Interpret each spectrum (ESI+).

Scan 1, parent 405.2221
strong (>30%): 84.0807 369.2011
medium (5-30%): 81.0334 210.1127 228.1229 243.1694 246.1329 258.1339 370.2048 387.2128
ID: Ion C18H33N2O8+, likely [M+H]+ of C18H32N2O8; structure open. Confidence 0.86. Eluted at 2.5 min.
Peak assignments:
  m/z 387.2128 C18H31N2O7+ (loss of H2O)
  m/z 369.2011 C18H29N2O6+ (loss of 2 H2O)
  m/z 258.1339 C12H20NO5+ (loss of C6H13NO3)
  m/z 246.1329 C11H20NO5+ (loss of C7H13NO3)
  m/z 243.1694 C12H23N2O3+ (loss of C6H10O5)
  m/z 228.1229 C11H18NO4+ (loss of C7H15NO4)
  m/z 210.1127 C11H16NO3+ (loss of C7H17NO5)
  m/z 84.0807 C5H10N+
  m/z 81.0334 C5H5O+

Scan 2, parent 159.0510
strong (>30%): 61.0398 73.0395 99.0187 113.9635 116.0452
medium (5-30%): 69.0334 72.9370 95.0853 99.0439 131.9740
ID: Ion C4H7N4O3+, likely [M+H]+ of C4H6N4O3; structure open. Confidence 0.98. Eluted at 0.3 min.
Possible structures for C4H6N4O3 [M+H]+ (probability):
  Allantoin, NC(=O)NC1N=C(O)N=C1O (0.45)
  6-amino-5-nitroso-1,3-diazinane-2,4-dione, NC1NC(=O)NC(=O)C1N=O (0.06)
  (5-hydroxy-2-oxo-1H-imidazol-3-yl)urea, NC(=O)Nn1cc(O)[nH]c1=O (0.04)
  not listed (0.45)
Peak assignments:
  m/z 116.0452 C3H6N3O2+ (loss of HNCO)
  m/z 99.0187 C3H3N2O2+ (loss of CH4N2O)
  m/z 73.0395 C2H5N2O+ (loss of C2H2N2O2)

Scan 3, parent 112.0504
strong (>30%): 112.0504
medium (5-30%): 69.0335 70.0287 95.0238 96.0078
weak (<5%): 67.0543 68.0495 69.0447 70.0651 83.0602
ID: Ion C4H6N3O+, likely [M+H]+ of C4H5N3O; structure open. Class: Diazines. Confidence 1.00. Eluted at 0.3 min.
Possible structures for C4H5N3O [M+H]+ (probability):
  Isocytosine, Nc1nc(=O)cc[nH]1 (0.36)
  Cytosine, N=c1ccnc(O)[nH]1 (0.13)
  1,3-dihydro-1,3,5-triazepin-2-one, O=C1NC=CN=CN1 (0.07)
  not listed (0.44)
Peak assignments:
  m/z 112.0504 precursor
  m/z 95.0238 C4H3N2O+ (loss of NH3)
  m/z 70.0287 C3H4NO+ (loss of CH2N2)
  m/z 69.0447 C3H5N2+ (loss of HNCO)

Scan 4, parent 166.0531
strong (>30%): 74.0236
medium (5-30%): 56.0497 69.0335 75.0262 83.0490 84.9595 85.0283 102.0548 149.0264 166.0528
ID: C5H11NO3S, [M+H]+: Methionine sulfoxide or an isomer (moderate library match). CS(=O)CCC(N)C(=O)O. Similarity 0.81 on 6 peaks. Eluted at 0.2 min.
Peak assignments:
  m/z 166.0528 precursor
  m/z 149.0264 C5H9O3S+ (loss of NH3)
  m/z 102.0548 C4H8NO2+ (loss of CH4OS)
  m/z 74.0236 C2H4NO2+ (loss of C3H8OS)
  m/z 56.0497 C3H6N+ (loss of C2H6O3S)

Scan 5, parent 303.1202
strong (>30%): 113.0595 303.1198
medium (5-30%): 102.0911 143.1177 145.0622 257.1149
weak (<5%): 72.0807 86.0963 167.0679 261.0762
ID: Ion C15H20NaO5+, likely [M+Na]+ of C15H20O5; structure open. Confidence 0.91. Eluted at 2.3 min.
Peak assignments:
  m/z 303.1198 precursor
  m/z 257.1149 C14H18NaO3+ (loss of CH2O2)
  m/z 167.0679 C7H12NaO3+ (loss of C8H8O2)
  m/z 145.0622 C8H10NaO+ (loss of C7H10O4)
  m/z 113.0595 C6H9O2+ (loss of C9H11NaO3)

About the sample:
Sample origin: Alternaria
Instrument: Q Exactive
Preparation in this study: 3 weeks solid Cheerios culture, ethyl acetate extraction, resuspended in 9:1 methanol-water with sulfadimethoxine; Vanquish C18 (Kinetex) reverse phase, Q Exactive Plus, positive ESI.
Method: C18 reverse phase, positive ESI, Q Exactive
Time: 3 weeks
Extract: ethyl acetate
Material: fungal culture extract
Study: Chemical and Genetic Fungal Diversity
Accession: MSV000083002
